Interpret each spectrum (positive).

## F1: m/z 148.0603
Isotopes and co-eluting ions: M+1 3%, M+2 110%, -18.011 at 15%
strong (>30%): 84.0445 [C4H6NO+]
medium (5-30%): 102.0550 [C4H8NO2+] 56.0498 [C3H6N+] 130.0501 [C5H8NO3+]
weak (<5%): 148.0606 [precursor] 60.0569 130.0862 107.0658 85.0285 64.9274 86.0597
Annotation?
The ion is C5H10NO4+. Likely class: Carboxylic acids and derivatives. RT 687 s. CE 53.

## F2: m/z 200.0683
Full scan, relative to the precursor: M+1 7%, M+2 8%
strong (>30%): 200.0685 [precursor] 140.9947 [C4H6KO3+] 92.0010
medium (5-30%): 62.0040
Identity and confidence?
The ion is C7H15KNO3+. Likely class: Organonitrogen compounds. This ion alone may not settle the call. RT 652 s. CE 53.

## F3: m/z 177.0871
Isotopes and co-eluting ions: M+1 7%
strong (>30%): 60.0448 [C2H6NO+] 136.0485 136.0615 [C4H10NO4+]
medium (5-30%): 92.0028 119.0352 177.0883 [precursor] 160.0769 74.0603 [C3H8NO+] 109.1101 152.0495
Annotation?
The ion is C6H13N2O4+. Likely class: Carboxylic acids and derivatives. RT 748 s. CE 53.

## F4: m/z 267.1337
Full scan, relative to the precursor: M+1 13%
strong (>30%): 267.1341 [precursor] 84.0809 [C5H10N+] 96.0445 [C5H6NO+]
medium (5-30%): 67.0544 [C5H7+] 130.0862 [C6H12NO2+] 56.0498 [C3H6N+] 85.0647 [C5H9O+] 98.9843 126.0915 [C7H12NO+] 60.0447 [C2H6NO+]
weak (<5%): 92.0017 68.0495 86.0963 69.0700
What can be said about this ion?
C13H19N2O4+; most likely C13H18N2O4 as [M+H]+. No structure assigned. Likely class: Carboxylic acids and derivatives. RT 626 s. CE 53.
Chance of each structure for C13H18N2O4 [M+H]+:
- CC(=O)NC(CCCCn1ccc(=O)cc1)C(=O)O (in silico): 0.12
- CC(=O)NC(CCCC[n+]1cccc(O)c1)C(=O)[O-] (in silico): 0.03
- not listed: 0.85

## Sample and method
Instrument: Thermo Q Exactive Orbitrap
Run type: pooled QC
This injection: treatment group: Quality Control; material: Duodenum; sample source: Quality Control; chromatography: HILIC; Merck SeQuant ZIC-HILIC (150 x 2.1 mm, 5 µm)
Data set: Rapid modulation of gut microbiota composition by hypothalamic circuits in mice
